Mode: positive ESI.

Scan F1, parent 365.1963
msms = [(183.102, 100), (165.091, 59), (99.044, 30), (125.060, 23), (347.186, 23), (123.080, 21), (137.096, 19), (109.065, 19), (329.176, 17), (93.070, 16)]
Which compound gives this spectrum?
Ion formula C20H29O6+; adduct and structure open. Estimated probability 0.99. Elutes at 385 s.
Assigned peaks: 93.070: C7H9+; 99.044: C5H7O2+; 109.065: C7H9O+; 183.102: C10H15O3+ loss of C10H14O3; 347.186: C20H27O5+ loss of H2O

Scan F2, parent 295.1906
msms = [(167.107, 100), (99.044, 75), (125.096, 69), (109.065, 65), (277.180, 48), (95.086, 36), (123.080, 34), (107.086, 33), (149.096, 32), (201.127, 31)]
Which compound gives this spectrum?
Likely formula C17H26O4 ([M+H]+, ion C17H27O4+). Estimated probability 0.84. Elutes at 383 s.
Assigned peaks: 95.086: C7H11+; 99.044: C5H7O2+ loss of C12H20O2; 107.086: C8H11+ loss of C9H16O4; 109.065: C7H9O+ loss of C10H18O3; 201.127: C14H17O+ loss of C3H10O3; 277.180: C17H25O3+ loss of H2O

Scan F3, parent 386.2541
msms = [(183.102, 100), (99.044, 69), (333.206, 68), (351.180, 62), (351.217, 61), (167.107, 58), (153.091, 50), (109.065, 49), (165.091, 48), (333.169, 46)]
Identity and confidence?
Likely formula C20H32O6 ([M+NH4]+, ion C20H36NO6+). Estimated probability 0.97. Elutes at 386 s.
Assigned peaks: 99.044: C5H7O2+; 109.065: C7H9O+; 183.102: C10H15O3+; 333.206: C20H29O4+ loss of 2 H2O + NH3; 351.217: C20H31O5+ loss of H2O + NH3

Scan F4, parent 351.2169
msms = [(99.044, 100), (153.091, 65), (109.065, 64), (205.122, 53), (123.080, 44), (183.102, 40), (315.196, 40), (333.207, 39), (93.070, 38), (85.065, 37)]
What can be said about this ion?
Ion formula C20H31O5+; adduct and structure open. Estimated probability 1.00. Elutes at 383 s.
Assigned peaks: 85.065: C5H9O+; 93.070: C7H9+; 99.044: C5H7O2+; 109.065: C7H9O+; 183.102: C10H15O3+ loss of C10H16O2; 205.122: C13H17O2+ loss of C7H14O3; 315.196: C20H27O3+ loss of 2 H2O; 333.207: C20H29O4+ loss of H2O

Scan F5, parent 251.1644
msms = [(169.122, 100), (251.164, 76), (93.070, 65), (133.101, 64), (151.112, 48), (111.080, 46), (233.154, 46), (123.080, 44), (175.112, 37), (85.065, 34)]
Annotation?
Ion formula C15H23O3+; adduct and structure open. Estimated probability 1.00. Elutes at 390 s.
Assigned peaks: 85.065: C5H9O+ loss of C10H14O2; 93.070: C7H9+ loss of C8H14O3; 111.080: C7H11O+ loss of C8H12O2; 151.112: C10H15O+ loss of C5H8O2; 169.122: C10H17O2+ loss of C5H6O; 175.112: C12H15O+ loss of C3H8O2; 233.154: C15H21O2+ loss of H2O; 251.164: precursor

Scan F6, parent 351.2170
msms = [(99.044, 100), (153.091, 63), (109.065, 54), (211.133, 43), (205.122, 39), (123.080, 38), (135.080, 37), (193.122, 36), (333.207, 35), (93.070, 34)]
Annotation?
Ion formula C20H31O5+; adduct and structure open. Estimated probability 1.00. Elutes at 390 s.
Assigned peaks: 93.070: C7H9+; 99.044: C5H7O2+; 109.065: C7H9O+; 193.122: C12H17O2+ loss of C8H14O3; 205.122: C13H17O2+ loss of C7H14O3; 211.133: C12H19O3+ loss of C8H12O2; 333.207: C20H29O4+ loss of H2O

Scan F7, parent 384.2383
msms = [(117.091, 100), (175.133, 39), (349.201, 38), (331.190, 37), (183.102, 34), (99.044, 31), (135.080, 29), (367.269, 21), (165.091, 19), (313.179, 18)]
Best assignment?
Likely formula C20H30O6 ([M+NH4]+, ion C20H34NO6+). Estimated probability 0.85. Elutes at 384 s.
Assigned peaks: 99.044: C5H7O2+; 117.091: C6H13O2+; 175.133: C9H19O3+; 183.102: C10H15O3+; 313.179: C20H25O3+ loss of H9NO3; 331.190: C20H27O4+ loss of 2 H2O + NH3; 349.201: C20H29O5+ loss of H2O + NH3

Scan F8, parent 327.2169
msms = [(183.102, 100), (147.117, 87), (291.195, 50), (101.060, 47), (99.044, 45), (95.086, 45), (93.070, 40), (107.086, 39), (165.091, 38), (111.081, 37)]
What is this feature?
Ion formula C18H31O5+; adduct and structure open. Estimated probability 1.00. Elutes at 389 s.
Assigned peaks: 93.070: C7H9+; 95.086: C7H11+; 99.044: C5H7O2+; 101.060: C5H9O2+; 107.086: C8H11+; 111.081: C7H11O+; 147.117: C11H15+ loss of C7H16O5; 183.102: C10H15O3+ loss of C8H16O2; 291.195: C18H27O3+ loss of 2 H2O

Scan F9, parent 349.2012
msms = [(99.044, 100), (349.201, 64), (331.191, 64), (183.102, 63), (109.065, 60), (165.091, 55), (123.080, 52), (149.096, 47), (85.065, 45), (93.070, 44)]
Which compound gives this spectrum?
Ion formula C20H29O5+; adduct and structure open. Estimated probability 0.99. Elutes at 391 s.
Assigned peaks: 85.065: C5H9O+; 93.070: C7H9+; 99.044: C5H7O2+; 109.065: C7H9O+; 183.102: C10H15O3+ loss of C10H14O2; 331.191: C20H27O4+ loss of H2O; 349.201: precursor

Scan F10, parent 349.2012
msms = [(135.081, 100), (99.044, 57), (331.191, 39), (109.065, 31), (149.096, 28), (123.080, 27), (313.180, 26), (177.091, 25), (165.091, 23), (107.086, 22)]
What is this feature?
Ion formula C20H29O5+; adduct and structure open. Estimated probability 0.99. Elutes at 384 s.
Assigned peaks: 99.044: C5H7O2+; 107.086: C8H11+; 109.065: C7H9O+; 177.091: C11H13O2+ loss of C9H16O3; 313.180: C20H25O3+ loss of 2 H2O; 331.191: C20H27O4+ loss of H2O

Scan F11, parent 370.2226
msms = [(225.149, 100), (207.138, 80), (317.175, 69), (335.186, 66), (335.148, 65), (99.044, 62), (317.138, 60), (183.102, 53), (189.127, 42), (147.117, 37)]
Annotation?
Likely formula C19H28O6 ([M+NH4]+, ion C19H32NO6+). Estimated probability 0.96. Elutes at 388 s.
Assigned peaks: 99.044: C5H7O2+; 147.117: C11H15+; 183.102: C10H15O3+ loss of C9H17NO3; 189.127: C13H17O+ loss of C6H15NO5; 207.138: C13H19O2+ loss of C6H13NO4; 225.149: C13H21O3+ loss of C6H11NO3; 317.175: C19H25O4+ loss of 2 H2O + NH3; 335.186: C19H27O5+ loss of H2O + NH3

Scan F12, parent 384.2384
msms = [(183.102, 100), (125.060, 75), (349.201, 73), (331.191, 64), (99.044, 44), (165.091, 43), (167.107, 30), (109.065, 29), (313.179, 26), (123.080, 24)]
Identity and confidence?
Likely formula C20H30O6 ([M+NH4]+, ion C20H34NO6+). Estimated probability 0.95. Elutes at 390 s.
Assigned peaks: 99.044: C5H7O2+; 109.065: C7H9O+; 183.102: C10H15O3+; 313.179: C20H25O3+ loss of H9NO3; 331.191: C20H27O4+ loss of 2 H2O + NH3; 349.201: C20H29O5+ loss of H2O + NH3

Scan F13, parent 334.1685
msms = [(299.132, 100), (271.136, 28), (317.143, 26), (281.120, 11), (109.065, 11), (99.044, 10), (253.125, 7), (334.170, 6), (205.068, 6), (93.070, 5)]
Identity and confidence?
Likely formula C15H24O5S ([M+NH4]+, ion C15H28NO5S+). Estimated probability 0.97. Elutes at 391 s.
Assigned peaks: 93.070: C7H9+; 99.044: C5H7O2+; 109.065: C7H9O+; 205.068: C12H13OS+ loss of C3H15NO4; 253.125: C14H21O2S+ loss of CH7NO3; 271.136: C14H23O3S+ loss of CH5NO2; 281.120: C15H21O3S+ loss of 2 H2O + NH3; 299.132: C15H23O4S+ loss of H2O + NH3; 317.143: C15H25O5S+ loss of NH3; 334.170: precursor

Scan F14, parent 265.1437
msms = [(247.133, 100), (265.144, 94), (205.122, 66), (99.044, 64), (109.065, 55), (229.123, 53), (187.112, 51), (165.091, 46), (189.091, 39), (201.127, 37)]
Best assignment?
Ion formula C15H21O4+; adduct and structure open. Estimated probability 1.00. Elutes at 383 s.
Assigned peaks: 99.044: C5H7O2+ loss of C10H14O2; 109.065: C7H9O+ loss of C8H12O3; 187.112: C13H15O+ loss of C2H6O3; 189.091: C12H13O2+ loss of C3H8O2; 201.127: C14H17O+ loss of CH2O2 + H2O; 205.122: C13H17O2+ loss of C2H4O2; 229.123: C15H17O2+ loss of 2 H2O; 247.133: C15H19O3+ loss of H2O; 265.144: precursor

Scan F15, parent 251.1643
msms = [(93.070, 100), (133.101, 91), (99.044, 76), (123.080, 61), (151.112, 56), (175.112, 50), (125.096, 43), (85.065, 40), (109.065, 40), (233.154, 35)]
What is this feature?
Ion formula C15H23O3+; adduct and structure open. Estimated probability 1.00. Elutes at 384 s.
Assigned peaks: 85.065: C5H9O+ loss of C10H14O2; 93.070: C7H9+ loss of C8H14O3; 99.044: C5H7O2+ loss of C10H16O; 109.065: C7H9O+ loss of C8H14O2; 151.112: C10H15O+ loss of C5H8O2; 175.112: C12H15O+ loss of C3H8O2; 233.154: C15H21O2+ loss of H2O

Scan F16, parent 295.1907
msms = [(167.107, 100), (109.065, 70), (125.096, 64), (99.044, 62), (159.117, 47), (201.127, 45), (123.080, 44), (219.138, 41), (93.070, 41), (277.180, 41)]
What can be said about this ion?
Likely formula C17H26O4 ([M+H]+, ion C17H27O4+). Estimated probability 0.84. Elutes at 389 s.
Assigned peaks: 93.070: C7H9+; 99.044: C5H7O2+ loss of C12H20O2; 109.065: C7H9O+ loss of C10H18O3; 159.117: C12H15+ loss of C5H12O4; 201.127: C14H17O+ loss of C3H10O3; 219.138: C14H19O2+ loss of C3H8O2; 277.180: C17H25O3+ loss of H2O

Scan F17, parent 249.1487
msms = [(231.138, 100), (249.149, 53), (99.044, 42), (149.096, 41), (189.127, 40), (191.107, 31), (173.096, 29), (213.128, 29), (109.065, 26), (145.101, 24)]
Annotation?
Ion formula C15H21O3+; adduct and structure open. Estimated probability 1.00. Elutes at 387 s.
Assigned peaks: 99.044: C5H7O2+ loss of C10H14O; 109.065: C7H9O+ loss of C8H12O2; 173.096: C12H13O+ loss of C3H8O2; 189.127: C13H17O+ loss of C2H4O2; 191.107: C12H15O2+ loss of C3H6O; 213.128: C15H17O+ loss of 2 H2O; 231.138: C15H19O2+ loss of H2O; 249.149: precursor

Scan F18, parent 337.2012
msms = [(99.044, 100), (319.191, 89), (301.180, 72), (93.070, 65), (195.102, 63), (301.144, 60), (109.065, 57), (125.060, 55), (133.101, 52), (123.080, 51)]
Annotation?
Ion formula C19H29O5+; adduct and structure open. Estimated probability 1.00. Elutes at 382 s.
Assigned peaks: 93.070: C7H9+; 99.044: C5H7O2+; 109.065: C7H9O+; 195.102: C11H15O3+ loss of C8H14O2; 301.180: C19H25O3+ loss of 2 H2O; 319.191: C19H27O4+ loss of H2O

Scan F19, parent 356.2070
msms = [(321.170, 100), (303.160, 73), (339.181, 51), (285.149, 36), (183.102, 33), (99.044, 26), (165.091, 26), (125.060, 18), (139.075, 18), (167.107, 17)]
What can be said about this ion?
Likely formula C18H26O6 ([M+NH4]+, ion C18H30NO6+). Estimated probability 0.99. Elutes at 380 s.
Assigned peaks: 99.044: C5H7O2+; 183.102: C10H15O3+ loss of C8H15NO3; 285.149: C18H21O3+ loss of H9NO3; 303.160: C18H23O4+ loss of 2 H2O + NH3; 321.170: C18H25O5+ loss of H2O + NH3; 339.181: C18H27O6+ loss of NH3

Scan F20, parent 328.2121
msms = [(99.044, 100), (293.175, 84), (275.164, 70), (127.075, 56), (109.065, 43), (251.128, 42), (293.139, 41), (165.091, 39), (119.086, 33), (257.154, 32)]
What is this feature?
Ion formula C17H30NO5+; adduct and structure open. Estimated probability 1.00. Elutes at 382 s.
Assigned peaks: 99.044: C5H7O2+; 109.065: C7H9O+; 119.086: C9H11+; 251.128: C14H19O4+ loss of C3H11NO; 257.154: C17H21O2+ loss of H9NO3; 275.164: C17H23O3+ loss of 2 H2O + NH3; 293.175: C17H25O4+ loss of H2O + NH3

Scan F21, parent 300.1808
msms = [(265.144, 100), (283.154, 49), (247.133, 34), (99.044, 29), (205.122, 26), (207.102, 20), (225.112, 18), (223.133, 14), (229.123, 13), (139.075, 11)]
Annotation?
Likely formula C15H22O5 ([M+NH4]+, ion C15H26NO5+). Estimated probability 0.99. Elutes at 388 s.
Assigned peaks: 99.044: C5H7O2+; 205.122: C13H17O2+ loss of C2H9NO3; 207.102: C12H15O3+ loss of C3H11NO2; 223.133: C13H19O3+ loss of C2H7NO2; 225.112: C12H17O4+ loss of C3H9NO; 229.123: C15H17O2+ loss of H9NO3; 247.133: C15H19O3+ loss of 2 H2O + NH3; 265.144: C15H21O4+ loss of H2O + NH3; 283.154: C15H23O5+ loss of NH3

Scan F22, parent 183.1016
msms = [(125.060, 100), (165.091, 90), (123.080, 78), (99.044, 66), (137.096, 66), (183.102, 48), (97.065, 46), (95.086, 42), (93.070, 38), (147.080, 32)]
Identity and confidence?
Ion formula C10H15O3+; adduct and structure open. Estimated probability 1.00. Elutes at 392 s.
Assigned peaks: 93.070: C7H9+ loss of C3H6O3; 95.086: C7H11+ loss of C3H4O3; 97.065: C6H9O+ loss of C4H6O2; 99.044: C5H7O2+ loss of C5H8O; 147.080: C10H11O+ loss of 2 H2O; 183.102: precursor

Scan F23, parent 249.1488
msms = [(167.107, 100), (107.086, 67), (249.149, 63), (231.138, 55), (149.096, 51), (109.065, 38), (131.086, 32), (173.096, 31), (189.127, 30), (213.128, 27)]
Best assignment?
Ion formula C15H21O3+; adduct and structure open. Estimated probability 1.00. Elutes at 381 s.
Assigned peaks: 107.086: C8H11+ loss of C7H10O3; 109.065: C7H9O+ loss of C8H12O2; 131.086: C10H11+ loss of C5H10O3; 173.096: C12H13O+ loss of C3H8O2; 189.127: C13H17O+ loss of C2H4O2; 213.128: C15H17O+ loss of 2 H2O; 231.138: C15H19O2+ loss of H2O; 249.149: precursor

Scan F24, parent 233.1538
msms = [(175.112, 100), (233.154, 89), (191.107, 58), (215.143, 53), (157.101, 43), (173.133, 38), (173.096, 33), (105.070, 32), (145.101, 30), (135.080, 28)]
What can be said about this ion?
Ion formula C15H21O2+; adduct and structure open. Estimated probability 1.00. Elutes at 386 s.
Assigned peaks: 105.070: C8H9+ loss of C7H12O2; 157.101: C12H13+ loss of C3H8O2; 173.096: C12H13O+ loss of C3H8O; 173.133: C13H17+ loss of C2H4O2; 175.112: C12H15O+ loss of C3H6O; 191.107: C12H15O2+ loss of C3H6; 215.143: C15H19O+ loss of H2O; 233.154: precursor

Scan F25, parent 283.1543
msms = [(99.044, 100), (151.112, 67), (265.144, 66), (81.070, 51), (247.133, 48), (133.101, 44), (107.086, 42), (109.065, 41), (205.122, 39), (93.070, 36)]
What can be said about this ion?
Ion formula C15H23O5+; adduct and structure open. Estimated probability 1.00. Elutes at 386 s.
Assigned peaks: 81.070: C6H9+; 93.070: C7H9+ loss of C8H14O5; 99.044: C5H7O2+ loss of C10H16O3; 107.086: C8H11+ loss of C7H12O5; 109.065: C7H9O+ loss of C8H14O4; 151.112: C10H15O+ loss of C5H8O4; 205.122: C13H17O2+ loss of C2H6O3; 247.133: C15H19O3+ loss of 2 H2O; 265.144: C15H21O4+ loss of H2O

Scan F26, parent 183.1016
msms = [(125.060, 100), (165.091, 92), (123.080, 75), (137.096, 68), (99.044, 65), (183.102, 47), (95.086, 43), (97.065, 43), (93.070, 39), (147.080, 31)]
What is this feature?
Ion formula C10H15O3+; adduct and structure open. Estimated probability 1.00. Elutes at 387 s.
Assigned peaks: 93.070: C7H9+ loss of C3H6O3; 95.086: C7H11+ loss of C3H4O3; 97.065: C6H9O+ loss of C4H6O2; 99.044: C5H7O2+ loss of C5H8O; 147.080: C10H11O+ loss of 2 H2O; 183.102: precursor

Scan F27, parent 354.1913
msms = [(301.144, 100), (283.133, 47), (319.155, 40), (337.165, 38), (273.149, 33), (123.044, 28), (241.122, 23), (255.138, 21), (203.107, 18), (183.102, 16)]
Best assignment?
Likely formula C18H24O6 ([M+NH4]+, ion C18H28NO6+). Estimated probability 1.00. Elutes at 390 s.
Assigned peaks: 123.044: C7H7O2+; 183.102: C10H15O3+ loss of C8H13NO3; 203.107: C13H15O2+ loss of C5H13NO4; 241.122: C16H17O2+ loss of C2H11NO4; 255.138: C17H19O2+ loss of CH9NO4; 273.149: C17H21O3+ loss of CH7NO3; 283.133: C18H19O3+ loss of H9NO3; 301.144: C18H21O4+ loss of 2 H2O + NH3; 319.155: C18H23O5+ loss of H2O + NH3; 337.165: C18H25O6+ loss of NH3

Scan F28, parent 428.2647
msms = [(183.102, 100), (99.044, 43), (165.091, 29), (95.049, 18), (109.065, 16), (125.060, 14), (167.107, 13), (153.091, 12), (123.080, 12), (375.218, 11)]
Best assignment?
Likely formula C22H34O7 ([M+NH4]+, ion C22H38NO7+). Estimated probability 0.97. Elutes at 381 s.
Assigned peaks: 95.049: C6H7O+; 99.044: C5H7O2+; 109.065: C7H9O+; 183.102: C10H15O3+; 375.218: C22H31O5+ loss of 2 H2O + NH3

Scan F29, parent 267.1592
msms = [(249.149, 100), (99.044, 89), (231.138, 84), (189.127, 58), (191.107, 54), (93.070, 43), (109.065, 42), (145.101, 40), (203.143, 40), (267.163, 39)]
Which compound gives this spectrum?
Ion formula C15H23O4+; adduct and structure open. Estimated probability 1.00. Elutes at 389 s.
Assigned peaks: 93.070: C7H9+ loss of C8H14O4; 99.044: C5H7O2+ loss of C10H16O2; 109.065: C7H9O+ loss of C8H14O3; 189.127: C13H17O+ loss of C2H6O3; 191.107: C12H15O2+ loss of C3H8O2; 203.143: C14H19O+ loss of CH2O2 + H2O; 231.138: C15H19O2+ loss of 2 H2O; 249.149: C15H21O3+ loss of H2O

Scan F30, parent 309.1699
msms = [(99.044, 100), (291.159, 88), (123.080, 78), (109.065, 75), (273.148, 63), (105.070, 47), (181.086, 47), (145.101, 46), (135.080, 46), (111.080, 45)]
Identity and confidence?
Ion formula C17H25O5+; adduct and structure open. Estimated probability 1.00. Elutes at 382 s.
Assigned peaks: 99.044: C5H7O2+; 105.070: C8H9+; 109.065: C7H9O+; 111.080: C7H11O+ loss of C10H14O4; 181.086: C10H13O3+ loss of C7H12O2; 273.148: C17H21O3+ loss of 2 H2O; 291.159: C17H23O4+ loss of H2O

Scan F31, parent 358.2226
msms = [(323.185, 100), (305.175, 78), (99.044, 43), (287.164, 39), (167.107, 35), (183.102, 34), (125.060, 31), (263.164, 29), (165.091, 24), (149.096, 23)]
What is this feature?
Likely formula C18H28O6 ([M+NH4]+, ion C18H32NO6+). Estimated probability 0.99. Elutes at 387 s.
Assigned peaks: 99.044: C5H7O2+; 183.102: C10H15O3+ loss of C8H17NO3; 263.164: C16H23O3+ loss of C2H9NO3; 287.164: C18H23O3+ loss of H9NO3; 305.175: C18H25O4+ loss of 2 H2O + NH3; 323.185: C18H27O5+ loss of H2O + NH3

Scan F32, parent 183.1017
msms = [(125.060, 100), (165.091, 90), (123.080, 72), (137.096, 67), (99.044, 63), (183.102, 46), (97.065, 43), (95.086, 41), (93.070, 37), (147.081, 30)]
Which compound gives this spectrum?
Ion formula C10H15O3+; adduct and structure open. Estimated probability 1.00. Elutes at 380 s.
Assigned peaks: 93.070: C7H9+ loss of C3H6O3; 95.086: C7H11+ loss of C3H4O3; 97.065: C6H9O+ loss of C4H6O2; 99.044: C5H7O2+ loss of C5H8O; 147.081: C10H11O+ loss of 2 H2O; 183.102: precursor

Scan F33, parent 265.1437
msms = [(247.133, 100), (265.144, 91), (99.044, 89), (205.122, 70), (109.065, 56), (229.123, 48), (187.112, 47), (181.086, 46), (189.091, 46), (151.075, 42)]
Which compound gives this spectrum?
Ion formula C15H21O4+; adduct and structure open. Estimated probability 1.00. Elutes at 389 s.
Assigned peaks: 99.044: C5H7O2+ loss of C10H14O2; 109.065: C7H9O+ loss of C8H12O3; 151.075: C9H11O2+ loss of C6H10O2; 181.086: C10H13O3+ loss of C5H8O; 187.112: C13H15O+ loss of C2H6O3; 189.091: C12H13O2+ loss of C3H8O2; 205.122: C13H17O2+ loss of C2H4O2; 229.123: C15H17O2+ loss of 2 H2O; 247.133: C15H19O3+ loss of H2O; 265.144: precursor

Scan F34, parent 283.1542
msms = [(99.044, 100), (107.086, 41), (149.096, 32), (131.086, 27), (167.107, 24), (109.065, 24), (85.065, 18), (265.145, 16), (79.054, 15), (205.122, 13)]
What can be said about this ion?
Ion formula C15H23O5+; adduct and structure open. Estimated probability 1.00. Elutes at 392 s.
Assigned peaks: 79.054: C6H7+; 85.065: C5H9O+ loss of C10H14O4; 99.044: C5H7O2+ loss of C10H16O3; 107.086: C8H11+ loss of C7H12O5; 109.065: C7H9O+ loss of C8H14O4; 131.086: C10H11+ loss of C5H12O5; 205.122: C13H17O2+ loss of C2H6O3; 265.145: C15H21O4+ loss of H2O

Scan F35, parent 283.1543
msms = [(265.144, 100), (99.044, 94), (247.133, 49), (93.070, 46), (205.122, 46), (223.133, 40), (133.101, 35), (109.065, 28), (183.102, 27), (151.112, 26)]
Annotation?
Ion formula C15H23O5+; adduct and structure open. Estimated probability 1.00. Elutes at 380 s.
Assigned peaks: 93.070: C7H9+ loss of C8H14O5; 99.044: C5H7O2+ loss of C10H16O3; 109.065: C7H9O+ loss of C8H14O4; 151.112: C10H15O+ loss of C5H8O4; 183.102: C10H15O3+ loss of C5H8O2; 205.122: C13H17O2+ loss of C2H6O3; 223.133: C13H19O3+ loss of C2H4O2; 247.133: C15H19O3+ loss of 2 H2O; 265.144: C15H21O4+ loss of H2O

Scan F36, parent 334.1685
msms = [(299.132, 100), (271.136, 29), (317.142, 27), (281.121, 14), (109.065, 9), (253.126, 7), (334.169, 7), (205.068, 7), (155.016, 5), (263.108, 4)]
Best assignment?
Likely formula C15H24O5S ([M+NH4]+, ion C15H28NO5S+). Estimated probability 0.97. Elutes at 385 s.
Assigned peaks: 109.065: C7H9O+; 155.016: C7H7O2S+ loss of C8H21NO3; 205.068: C12H13OS+ loss of C3H15NO4; 253.126: C14H21O2S+ loss of CH7NO3; 271.136: C14H23O3S+ loss of CH5NO2; 281.121: C15H21O3S+ loss of 2 H2O + NH3; 299.132: C15H23O4S+ loss of H2O + NH3; 317.142: C15H25O5S+ loss of NH3; 334.169: precursor

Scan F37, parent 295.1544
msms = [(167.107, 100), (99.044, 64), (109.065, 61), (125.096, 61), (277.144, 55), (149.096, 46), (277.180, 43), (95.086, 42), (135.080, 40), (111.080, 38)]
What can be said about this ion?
Ion formula C16H23O5+; adduct and structure open. Estimated probability 1.00. Elutes at 393 s.
Assigned peaks: 95.086: C7H11+; 99.044: C5H7O2+ loss of C11H16O3; 109.065: C7H9O+ loss of C9H14O4; 111.080: C7H11O+ loss of C9H12O4; 277.144: C16H21O4+ loss of H2O

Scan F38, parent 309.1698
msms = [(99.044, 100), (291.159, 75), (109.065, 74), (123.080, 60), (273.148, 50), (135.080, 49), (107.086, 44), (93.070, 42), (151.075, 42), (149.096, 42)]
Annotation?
Ion formula C17H25O5+; adduct and structure open. Estimated probability 1.00. Elutes at 391 s.
Assigned peaks: 93.070: C7H9+; 99.044: C5H7O2+; 107.086: C8H11+; 109.065: C7H9O+; 151.075: C9H11O2+ loss of C8H14O3; 273.148: C17H21O3+ loss of 2 H2O; 291.159: C17H23O4+ loss of H2O

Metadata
Source given for the study: environmental samples
Mass spectrometer: Q Exactive
Study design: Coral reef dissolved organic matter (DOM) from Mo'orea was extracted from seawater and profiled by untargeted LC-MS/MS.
Setting: coral reef, Mo'orea
Material: seawater DOM (PPL extract)
Method: Q Exactive LC-MS/MS, PPL extract
Title: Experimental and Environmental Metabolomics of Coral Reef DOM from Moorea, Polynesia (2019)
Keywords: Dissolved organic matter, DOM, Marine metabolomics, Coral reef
